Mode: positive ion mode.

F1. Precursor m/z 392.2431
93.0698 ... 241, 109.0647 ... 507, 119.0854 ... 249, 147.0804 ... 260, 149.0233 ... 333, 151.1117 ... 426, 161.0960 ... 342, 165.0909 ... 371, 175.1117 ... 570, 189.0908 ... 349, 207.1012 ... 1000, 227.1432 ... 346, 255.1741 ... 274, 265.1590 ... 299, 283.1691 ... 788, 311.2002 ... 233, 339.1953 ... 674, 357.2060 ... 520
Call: Likely formula C22H30O5 ([M+NH4]+, ion C22H34NO5+). Confidence 1.00. RT 8.3 min.
Peaks: 357.2060: C22H29O4+ (loss of H2O + NH3); 339.1953: C22H27O3+ (loss of 2 H2O + NH3); 311.2002: C21H27O2+ (loss of CH7NO3); 283.1691: C19H23O2+ (loss of C3H11NO3); 265.1590: C19H21O+ (loss of C3H13NO4); 255.1741: C18H23O+ (loss of C4H11NO4); 227.1432: C16H19O+ (loss of C6H15NO4); 207.1012: C12H15O3+ (loss of C10H19NO2); 189.0908: C12H13O2+; 175.1117: C12H15O+; 165.0909: C10H13O2+; 161.0960: C11H13O+; 151.1117: C10H15O+; 149.0233: C8H5O3+; 147.0804: C10H11O+; 119.0854: C9H11+; 109.0647: C7H9O+; 93.0698: C7H9+

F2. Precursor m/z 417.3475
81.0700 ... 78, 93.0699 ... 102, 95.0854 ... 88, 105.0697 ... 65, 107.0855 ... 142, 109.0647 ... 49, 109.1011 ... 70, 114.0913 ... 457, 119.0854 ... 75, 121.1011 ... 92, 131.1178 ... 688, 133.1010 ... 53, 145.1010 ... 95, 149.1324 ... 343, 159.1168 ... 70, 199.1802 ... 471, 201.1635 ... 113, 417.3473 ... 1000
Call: Ion formula probably C26H45N2O2+. Confidence 0.67. RT 8.3 min.
Peaks: 417.3473: C26H45N2O2+ (precursor); 201.1635: C15H21+; 199.1802: C11H23N2O+; 159.1168: C12H15+; 149.1324: C11H17+; 145.1010: C11H13+; 133.1010: C10H13+; 131.1178: C6H15N2O+; 121.1011: C9H13+; 119.0854: C9H11+; 114.0913: C6H12NO+; 109.1011: C8H13+; 109.0647: C7H9O+; 107.0855: C8H11+; 105.0697: C8H9+; 95.0854: C7H11+; 93.0699: C7H9+; 81.0700: C6H9+

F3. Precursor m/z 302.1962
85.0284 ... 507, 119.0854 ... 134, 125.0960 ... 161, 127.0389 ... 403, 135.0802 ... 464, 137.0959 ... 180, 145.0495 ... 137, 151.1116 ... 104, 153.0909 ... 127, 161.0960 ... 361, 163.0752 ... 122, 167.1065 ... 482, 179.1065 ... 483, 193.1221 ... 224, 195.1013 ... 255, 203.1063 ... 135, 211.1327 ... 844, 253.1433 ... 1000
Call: Likely formula C15H24O5 ([M+NH4]+, ion C15H28NO5+). Confidence 0.98. RT 8.3 min.
Peaks: 253.1433: C14H21O4+ (loss of CH7NO); 211.1327: C12H19O3+ (loss of C3H9NO2); 203.1063: C13H15O2+ (loss of C2H13NO3); 193.1221: C12H17O2+ (loss of C3H11NO3); 167.1065: C10H15O2+ (loss of C5H13NO3); 163.0752: C10H11O2+ (loss of C5H17NO3); 161.0960: C11H13O+ (loss of C4H15NO4); 153.0909: C9H13O2+ (loss of C6H15NO3); 151.1116: C10H15O+ (loss of C5H13NO4); 145.0495: C6H9O4+ (loss of C9H19NO); 137.0959: C9H13O+ (loss of C6H15NO4); 135.0802: C9H11O+ (loss of C6H17NO4); 127.0389: C6H7O3+ (loss of C9H21NO2); 125.0960: C8H13O+ (loss of C7H15NO4); 119.0854: C9H11+ (loss of C6H17NO5); 85.0284: C4H5O2+

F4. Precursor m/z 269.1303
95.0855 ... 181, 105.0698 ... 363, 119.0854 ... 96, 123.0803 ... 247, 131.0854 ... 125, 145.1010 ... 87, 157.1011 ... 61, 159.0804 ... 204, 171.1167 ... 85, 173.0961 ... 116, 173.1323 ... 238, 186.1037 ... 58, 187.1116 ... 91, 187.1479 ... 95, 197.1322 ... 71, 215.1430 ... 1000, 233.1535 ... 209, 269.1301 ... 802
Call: Likely formula C15H21ClO2 ([M+H]+, ion C15H22ClO2+). Confidence 0.95. RT 8.4 min.
Peaks: 269.1301: C15H22ClO2+ (precursor); 233.1535: C15H21O2+ (loss of HCl); 215.1430: C15H19O+ (loss of H3ClO); 197.1322: C15H17+ (loss of H5ClO2); 187.1479: C14H19+ (loss of CH3ClO2); 187.1116: C13H15O+ (loss of C2H7ClO); 173.1323: C13H17+ (loss of C2H5ClO2); 173.0961: C12H13O+ (loss of C3H9ClO); 171.1167: C13H15+ (loss of C2H7ClO2); 157.1011: C12H13+ (loss of C3H9ClO2); 145.1010: C11H13+ (loss of C4H9ClO2); 131.0854: C10H11+ (loss of C5H11ClO2); 123.0803: C8H11O+ (loss of C7H11ClO); 119.0854: C9H11+ (loss of C6H11ClO2); 105.0698: C8H9+ (loss of C7H13ClO2); 95.0855: C7H11+ (loss of C8H11ClO2)

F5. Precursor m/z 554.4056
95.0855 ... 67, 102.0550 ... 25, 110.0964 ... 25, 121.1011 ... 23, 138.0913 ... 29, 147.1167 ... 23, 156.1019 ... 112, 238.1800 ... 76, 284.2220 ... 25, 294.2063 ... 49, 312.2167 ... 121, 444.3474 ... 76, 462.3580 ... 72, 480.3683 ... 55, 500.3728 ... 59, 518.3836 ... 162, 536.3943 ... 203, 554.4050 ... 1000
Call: Likely formula C31H55NO7 ([M+H]+, ion C31H56NO7+). Confidence 0.89. RT 8.4 min.
Peaks: 554.4050: C31H56NO7+ (precursor); 536.3943: C31H54NO6+ (loss of H2O); 518.3836: C31H52NO5+ (loss of 2 H2O); 500.3728: C31H50NO4+ (loss of 3 H2O); 480.3683: C28H50NO5+ (loss of C3H6O2); 462.3580: C28H48NO4+ (loss of C3H8O3); 444.3474: C28H46NO3+ (loss of C3H10O4); 312.2167: C17H30NO4+; 294.2063: C17H28NO3+; 284.2220: C16H30NO3+; 238.1800: C14H24NO2+; 156.1019: C8H14NO2+; 147.1167: C11H15+; 138.0913: C8H12NO+; 121.1011: C9H13+; 110.0964: C7H12N+; 102.0550: C4H8NO2+; 95.0855: C7H11+

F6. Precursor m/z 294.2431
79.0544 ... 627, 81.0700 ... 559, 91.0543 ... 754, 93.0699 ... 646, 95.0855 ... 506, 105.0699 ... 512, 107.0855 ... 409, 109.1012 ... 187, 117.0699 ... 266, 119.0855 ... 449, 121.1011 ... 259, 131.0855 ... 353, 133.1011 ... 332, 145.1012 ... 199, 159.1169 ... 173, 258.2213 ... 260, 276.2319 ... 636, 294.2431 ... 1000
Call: The ion is C18H32NO2+. Confidence 1.00. RT 8.4 min.
Peaks: 294.2431: C18H32NO2+ (precursor); 276.2319: C18H30NO+ (loss of H2O); 258.2213: C18H28N+ (loss of 2 H2O); 159.1169: C12H15+ (loss of C6H17NO2); 145.1012: C11H13+ (loss of C7H19NO2); 133.1011: C10H13+ (loss of C8H19NO2); 131.0855: C10H11+ (loss of C8H21NO2); 121.1011: C9H13+ (loss of C9H19NO2); 119.0855: C9H11+ (loss of C9H21NO2); 117.0699: C9H9+ (loss of C9H23NO2); 109.1012: C8H13+ (loss of C10H19NO2); 107.0855: C8H11+ (loss of C10H21NO2); 105.0699: C8H9+ (loss of C10H23NO2); 95.0855: C7H11+ (loss of C11H21NO2); 93.0699: C7H9+; 91.0543: C7H7+; 81.0700: C6H9+; 79.0544: C6H7+

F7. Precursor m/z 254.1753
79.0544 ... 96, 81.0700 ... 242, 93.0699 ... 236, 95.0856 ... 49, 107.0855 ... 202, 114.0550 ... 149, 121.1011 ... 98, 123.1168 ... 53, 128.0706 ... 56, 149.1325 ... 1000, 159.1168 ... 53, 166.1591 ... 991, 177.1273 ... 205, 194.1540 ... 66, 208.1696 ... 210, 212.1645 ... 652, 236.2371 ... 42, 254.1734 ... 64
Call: The ion is C14H24NO3+. Likely class: Carboxylic acids and derivatives. Confidence 1.00. RT 8.4 min.
Peaks: 254.1734: C14H24NO3+ (precursor); 212.1645: C12H22NO2+ (loss of C2H2O); 208.1696: C13H22NO+ (loss of CH2O2); 194.1540: C12H20NO+ (loss of C2H4O2); 177.1273: C12H17O+ (loss of C2H7NO2); 166.1591: C11H20N+ (loss of C3H4O3); 159.1168: C12H15+ (loss of C2H9NO3); 149.1325: C11H17+ (loss of C3H7NO3); 128.0706: C6H10NO2+ (loss of C8H14O); 123.1168: C9H15+ (loss of C5H9NO3); 121.1011: C9H13+ (loss of C5H11NO3); 114.0550: C5H8NO2+ (loss of C9H16O); 107.0855: C8H11+ (loss of C6H13NO3); 95.0856: C7H11+ (loss of C7H13NO3); 93.0699: C7H9+ (loss of C7H15NO3); 81.0700: C6H9+ (loss of C8H15NO3); 79.0544: C6H7+ (loss of C8H17NO3)

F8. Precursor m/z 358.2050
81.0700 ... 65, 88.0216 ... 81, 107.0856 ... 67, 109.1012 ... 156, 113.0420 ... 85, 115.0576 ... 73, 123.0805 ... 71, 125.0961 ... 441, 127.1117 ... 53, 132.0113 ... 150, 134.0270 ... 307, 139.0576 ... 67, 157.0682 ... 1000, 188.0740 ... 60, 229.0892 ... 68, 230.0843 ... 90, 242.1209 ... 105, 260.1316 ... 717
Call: Ion formula probably C18H32NO4S+. Confidence 0.84. RT 8.5 min.
Peaks: 260.1316: C12H22NO3S+ (loss of C6H10O); 242.1209: C12H20NO2S+ (loss of C6H12O2); 230.0843: C10H16NO3S+ (loss of C8H16O); 229.0892: C11H17O3S+ (loss of C7H15NO); 188.0740: C8H14NO2S+ (loss of C10H18O2); 157.0682: C8H13OS+; 139.0576: C8H11S+; 134.0270: C4H8NO2S+; 132.0113: C4H6NO2S+; 127.1117: C8H15O+; 125.0961: C8H13O+; 123.0805: C8H11O+; 115.0576: C6H11S+; 113.0420: C6H9S+; 109.1012: C8H13+; 107.0856: C8H11+; 88.0216: C3H6NS+; 81.0700: C6H9+

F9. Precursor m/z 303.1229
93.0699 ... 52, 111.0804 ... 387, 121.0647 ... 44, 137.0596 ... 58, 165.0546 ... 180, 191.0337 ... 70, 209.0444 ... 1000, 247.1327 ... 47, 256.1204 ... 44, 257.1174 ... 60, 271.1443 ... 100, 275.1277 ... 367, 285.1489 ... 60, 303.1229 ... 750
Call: The ion is C17H19O5+. Confidence 0.99. RT 8.5 min.
Peaks: 303.1229: C17H19O5+ (precursor); 275.1277: C16H19O4+ (loss of CO); 257.1174: C16H17O3+ (loss of CH2O2); 247.1327: C15H19O3+ (loss of C2O2); 209.0444: C10H9O5+ (loss of C7H10); 191.0337: C10H7O4+ (loss of C7H12O); 165.0546: C9H9O3+ (loss of C8H10O2); 137.0596: C8H9O2+ (loss of C9H10O3); 121.0647: C8H9O+ (loss of C9H10O4); 111.0804: C7H11O+ (loss of C10H8O4); 93.0699: C7H9+

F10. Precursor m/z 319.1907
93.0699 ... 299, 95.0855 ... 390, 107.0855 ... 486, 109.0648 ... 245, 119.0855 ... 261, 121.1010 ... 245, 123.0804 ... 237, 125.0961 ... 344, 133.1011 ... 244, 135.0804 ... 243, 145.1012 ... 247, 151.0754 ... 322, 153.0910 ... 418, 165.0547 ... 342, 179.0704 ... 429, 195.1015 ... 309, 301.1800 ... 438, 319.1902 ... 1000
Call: The ion is C19H27O4+. Confidence 0.99. RT 8.5 min.
Peaks: 319.1902: C19H27O4+ (precursor); 301.1800: C19H25O3+ (loss of H2O); 195.1015: C11H15O3+ (loss of C8H12O); 179.0704: C10H11O3+ (loss of C9H16O); 165.0547: C9H9O3+ (loss of C10H18O); 153.0910: C9H13O2+ (loss of C10H14O2); 151.0754: C9H11O2+ (loss of C10H16O2); 145.1012: C11H13+ (loss of C8H14O4); 135.0804: C9H11O+ (loss of C10H16O3); 133.1011: C10H13+ (loss of C9H14O4); 125.0961: C8H13O+ (loss of C11H14O3); 123.0804: C8H11O+ (loss of C11H16O3); 121.1010: C9H13+ (loss of C10H14O4); 119.0855: C9H11+; 109.0648: C7H9O+; 107.0855: C8H11+; 95.0855: C7H11+; 93.0699: C7H9+

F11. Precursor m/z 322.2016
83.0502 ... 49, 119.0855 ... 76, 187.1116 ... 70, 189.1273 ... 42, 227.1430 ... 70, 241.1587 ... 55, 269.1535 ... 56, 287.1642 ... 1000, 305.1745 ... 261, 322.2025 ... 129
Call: Likely formula C18H24O4 ([M+NH4]+, ion C18H28NO4+). Confidence 0.99. RT 8.5 min.
Structure candidates for C18H24O4 [M+NH4]+, most likely first: CC1=CC(=O)C(C)(CCC(=O)O)C2C3CC4CC12CC4(C)O3: 14%; CC(C=CC1(O)C(C)=C(C2CC2)C(=O)CC1(C)C)=CC(=O)O: 13%; C=CCC1=C(C)C(O)(C=CC(C)=CC(=O)O)C(C)(C)CC1=O: 6%; CC12CCC34CC3(CC(=O)O)C(=O)CCC4C1(C)CCC2=O: 6%; not listed: 61%
Peaks: 322.2025: C18H28NO4+ (precursor); 305.1745: C18H25O4+ (loss of NH3); 287.1642: C18H23O3+ (loss of H2O + NH3); 269.1535: C18H21O2+ (loss of 2 H2O + NH3); 241.1587: C17H21O+ (loss of CH7NO3); 227.1430: C16H19O+ (loss of C2H9NO3); 189.1273: C13H17O+ (loss of C5H11NO3); 187.1116: C13H15O+ (loss of C5H13NO3); 119.0855: C9H11+

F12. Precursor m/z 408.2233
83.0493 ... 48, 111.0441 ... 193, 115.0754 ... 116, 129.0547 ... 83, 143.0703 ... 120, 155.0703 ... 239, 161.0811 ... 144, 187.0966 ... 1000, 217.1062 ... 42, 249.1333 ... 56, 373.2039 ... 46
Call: Likely formula C18H30O9 ([M+NH4]+, ion C18H34NO9+). Likely class: Carboxylic acids and derivatives. Confidence 0.97. RT 8.5 min.
Structure candidates for C18H30O9 [M+NH4]+, most likely first: COC(=O)CCCCC(=O)OCCOCCOC(=O)CCCCC(=O)OC (in silico): 16%; CCCC(C(=O)OC)C(=O)OCCOCCOC(=O)C(CCC)C(=O)OC: 5%; COC(=O)C(C(=O)OCCOCCOC(=O)C(C(=O)OC)C(C)C)C(C)C: 5%; not listed: 74%
Peaks: 249.1333: C11H21O6+ (loss of C7H13NO3); 217.1062: C10H17O5+ (loss of C8H17NO4); 187.0966: C9H15O4+; 161.0811: C7H13O4+; 155.0703: C8H11O3+; 143.0703: C7H11O3+; 129.0547: C6H9O3+; 115.0754: C6H11O2+; 111.0441: C6H7O2+; 83.0493: C5H7O+

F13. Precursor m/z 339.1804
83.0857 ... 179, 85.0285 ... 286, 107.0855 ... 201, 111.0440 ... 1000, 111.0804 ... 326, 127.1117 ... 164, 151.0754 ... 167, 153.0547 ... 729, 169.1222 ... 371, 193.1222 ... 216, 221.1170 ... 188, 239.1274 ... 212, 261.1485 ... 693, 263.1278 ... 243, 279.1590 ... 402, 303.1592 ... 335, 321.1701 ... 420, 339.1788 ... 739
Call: The ion is C18H27O6+. Confidence 1.00. RT 8.6 min.
Peaks: 339.1788: C18H27O6+ (precursor); 321.1701: C18H25O5+ (loss of H2O); 303.1592: C18H23O4+ (loss of 2 H2O); 279.1590: C16H23O4+ (loss of C2H4O2); 263.1278: C15H19O4+ (loss of C3H8O2); 261.1485: C16H21O3+ (loss of C2H6O3); 239.1274: C13H19O4+ (loss of C5H8O2); 221.1170: C13H17O3+ (loss of C5H10O3); 193.1222: C12H17O2+ (loss of C6H10O4); 169.1222: C10H17O2+ (loss of C8H10O4); 153.0547: C8H9O3+ (loss of C10H18O3); 151.0754: C9H11O2+ (loss of C9H16O4); 127.1117: C8H15O+; 111.0804: C7H11O+; 111.0440: C6H7O2+; 107.0855: C8H11+; 85.0285: C4H5O2+; 83.0857: C6H11+

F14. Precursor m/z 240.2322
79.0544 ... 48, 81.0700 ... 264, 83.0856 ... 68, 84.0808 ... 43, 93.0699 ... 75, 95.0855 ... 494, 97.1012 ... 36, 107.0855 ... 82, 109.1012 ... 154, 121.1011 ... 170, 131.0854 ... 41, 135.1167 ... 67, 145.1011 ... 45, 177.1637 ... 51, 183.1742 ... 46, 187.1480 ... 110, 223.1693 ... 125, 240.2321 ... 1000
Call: The ion is C15H30NO+. Confidence 0.99. RT 8.6 min.
Peaks: 240.2321: C15H30NO+ (precursor); 183.1742: C12H23O+ (loss of C3H7N); 177.1637: C13H21+ (loss of C2H9NO); 121.1011: C9H13+ (loss of C6H17NO); 109.1012: C8H13+ (loss of C7H17NO); 107.0855: C8H11+ (loss of C7H19NO); 97.1012: C7H13+ (loss of C8H17NO); 95.0855: C7H11+ (loss of C8H19NO); 93.0699: C7H9+ (loss of C8H21NO); 84.0808: C5H10N+ (loss of C10H20O); 83.0856: C6H11+ (loss of C9H19NO); 81.0700: C6H9+ (loss of C9H21NO); 79.0544: C6H7+ (loss of C9H23NO)

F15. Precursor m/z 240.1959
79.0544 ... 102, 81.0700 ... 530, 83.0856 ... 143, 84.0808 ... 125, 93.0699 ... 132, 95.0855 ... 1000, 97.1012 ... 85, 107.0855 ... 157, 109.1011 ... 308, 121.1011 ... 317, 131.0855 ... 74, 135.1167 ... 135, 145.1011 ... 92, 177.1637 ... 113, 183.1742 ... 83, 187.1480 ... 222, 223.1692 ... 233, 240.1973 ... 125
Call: The ion is C14H26NO2+. Confidence 0.99. RT 8.6 min.
Peaks: 240.1973: C14H26NO2+ (precursor); 223.1692: C14H23O2+ (loss of NH3); 187.1480: C14H19+ (loss of 2 H2O + NH3); 183.1742: C12H23O+ (loss of C2H3NO); 177.1637: C13H21+ (loss of CH5NO2); 145.1011: C11H13+ (loss of C3H13NO2); 135.1167: C10H15+ (loss of C4H11NO2); 131.0855: C10H11+ (loss of C4H15NO2); 121.1011: C9H13+ (loss of C5H13NO2); 109.1011: C8H13+ (loss of C6H13NO2); 107.0855: C8H11+ (loss of C6H15NO2); 97.1012: C7H13+ (loss of C7H13NO2); 95.0855: C7H11+ (loss of C7H15NO2); 93.0699: C7H9+ (loss of C7H17NO2); 83.0856: C6H11+ (loss of C8H15NO2); 81.0700: C6H9+ (loss of C8H17NO2); 79.0544: C6H7+ (loss of C8H19NO2)

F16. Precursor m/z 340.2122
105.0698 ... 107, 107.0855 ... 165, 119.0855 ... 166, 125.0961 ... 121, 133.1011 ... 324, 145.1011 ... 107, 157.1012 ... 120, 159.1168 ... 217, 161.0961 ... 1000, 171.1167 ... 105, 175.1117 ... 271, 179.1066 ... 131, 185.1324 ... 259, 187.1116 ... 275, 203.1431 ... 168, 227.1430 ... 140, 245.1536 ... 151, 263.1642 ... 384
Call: Likely formula C18H26O5 ([M+NH4]+, ion C18H30NO5+). Confidence 0.99. RT 8.6 min.
Peaks: 263.1642: C16H23O3+ (loss of C2H7NO2); 245.1536: C16H21O2+ (loss of C2H9NO3); 227.1430: C16H19O+ (loss of C2H11NO4); 203.1431: C14H19O+ (loss of C4H11NO4); 187.1116: C13H15O+ (loss of C5H15NO4); 185.1324: C14H17+ (loss of C4H13NO5); 179.1066: C11H15O2+ (loss of C7H15NO3); 175.1117: C12H15O+ (loss of C6H15NO4); 171.1167: C13H15+ (loss of C5H15NO5); 161.0961: C11H13O+ (loss of C7H17NO4); 159.1168: C12H15+ (loss of C6H15NO5); 157.1012: C12H13+ (loss of C6H17NO5); 145.1011: C11H13+ (loss of C7H17NO5); 133.1011: C10H13+; 125.0961: C8H13O+; 119.0855: C9H11+; 107.0855: C8H11+; 105.0698: C8H9+

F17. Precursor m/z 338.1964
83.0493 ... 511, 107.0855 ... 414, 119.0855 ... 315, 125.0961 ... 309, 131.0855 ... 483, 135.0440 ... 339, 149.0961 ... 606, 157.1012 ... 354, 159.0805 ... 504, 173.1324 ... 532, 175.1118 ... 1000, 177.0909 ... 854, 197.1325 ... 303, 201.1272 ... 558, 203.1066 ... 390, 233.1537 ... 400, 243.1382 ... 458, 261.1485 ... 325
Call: The ion is C18H28NO5+. Confidence 0.99. RT 8.6 min.
Peaks: 261.1485: C16H21O3+ (loss of C2H7NO2); 243.1382: C16H19O2+ (loss of C2H9NO3); 233.1537: C15H21O2+ (loss of C3H7NO3); 203.1066: C13H15O2+ (loss of C5H13NO3); 201.1272: C14H17O+ (loss of C4H11NO4); 197.1325: C15H17+ (loss of C3H11NO5); 177.0909: C11H13O2+ (loss of C7H15NO3); 175.1118: C12H15O+ (loss of C6H13NO4); 173.1324: C13H17+ (loss of C5H11NO5); 159.0805: C11H11O+ (loss of C7H17NO4); 157.1012: C12H13+ (loss of C6H15NO5); 149.0961: C10H13O+ (loss of C8H15NO4); 135.0440: C8H7O2+; 131.0855: C10H11+; 125.0961: C8H13O+; 119.0855: C9H11+; 107.0855: C8H11+; 83.0493: C5H7O+

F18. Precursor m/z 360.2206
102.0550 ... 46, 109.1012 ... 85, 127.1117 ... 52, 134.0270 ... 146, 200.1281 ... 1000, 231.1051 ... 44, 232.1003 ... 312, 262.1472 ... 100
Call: Ion formula probably C18H34NO4S+. Confidence 0.67. RT 8.6 min.
Peaks: 262.1472: C12H24NO3S+ (loss of C6H10O); 232.1003: C10H18NO3S+ (loss of C8H16O); 231.1051: C11H19O3S+ (loss of C7H15NO); 200.1281: C10H18NO3+ (loss of C8H16OS); 134.0270: C4H8NO2S+; 127.1117: C8H15O+; 109.1012: C8H13+; 102.0550: C4H8NO2+

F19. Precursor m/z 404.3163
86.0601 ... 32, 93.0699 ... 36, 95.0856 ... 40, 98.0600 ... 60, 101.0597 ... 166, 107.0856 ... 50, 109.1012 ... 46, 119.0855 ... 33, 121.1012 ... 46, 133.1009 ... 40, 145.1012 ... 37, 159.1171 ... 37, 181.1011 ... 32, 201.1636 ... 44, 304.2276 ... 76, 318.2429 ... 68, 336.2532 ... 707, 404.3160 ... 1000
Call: The ion is C25H42NO3+. Confidence 0.97. RT 8.6 min.
Peaks: 404.3160: C25H42NO3+ (precursor); 336.2532: C20H34NO3+ (loss of C5H8); 318.2429: C20H32NO2+ (loss of C5H10O); 304.2276: C19H30NO2+ (loss of C6H12O); 201.1636: C15H21+; 181.1011: C14H13+; 159.1171: C12H15+; 145.1012: C11H13+; 133.1009: C10H13+; 121.1012: C9H13+; 119.0855: C9H11+; 109.1012: C8H13+; 107.0856: C8H11+; 101.0597: C5H9O2+; 98.0600: C5H8NO+; 95.0856: C7H11+; 93.0699: C7H9+; 86.0601: C4H8NO+

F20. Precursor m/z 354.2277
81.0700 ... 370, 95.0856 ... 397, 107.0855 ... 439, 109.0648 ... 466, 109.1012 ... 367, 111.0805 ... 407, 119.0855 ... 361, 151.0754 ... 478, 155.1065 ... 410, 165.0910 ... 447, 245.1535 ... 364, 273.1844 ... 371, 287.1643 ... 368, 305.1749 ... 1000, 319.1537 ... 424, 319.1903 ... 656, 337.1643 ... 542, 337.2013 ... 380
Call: Likely formula C19H28O5 ([M+NH4]+, ion C19H32NO5+). Confidence 0.97. RT 8.7 min.
Peaks: 337.2013: C19H29O5+ (loss of NH3); 319.1903: C19H27O4+ (loss of H2O + NH3); 305.1749: C18H25O4+ (loss of CH7NO); 287.1643: C18H23O3+ (loss of CH9NO2); 273.1844: C18H25O2+ (loss of CH7NO3); 245.1535: C16H21O2+ (loss of C3H11NO3); 165.0910: C10H13O2+ (loss of C9H19NO3); 155.1065: C9H15O2+ (loss of C10H17NO3); 151.0754: C9H11O2+; 119.0855: C9H11+; 111.0805: C7H11O+; 109.1012: C8H13+; 109.0648: C7H9O+; 107.0855: C8H11+; 95.0856: C7H11+; 81.0700: C6H9+

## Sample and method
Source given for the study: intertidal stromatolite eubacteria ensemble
MS platform: Q Exactive
Preparation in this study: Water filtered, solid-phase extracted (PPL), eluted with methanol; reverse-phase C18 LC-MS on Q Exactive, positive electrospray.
Setting: marine water
Method: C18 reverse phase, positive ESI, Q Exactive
Site: S9
Material: pool water (dissolved organic matter)
Title: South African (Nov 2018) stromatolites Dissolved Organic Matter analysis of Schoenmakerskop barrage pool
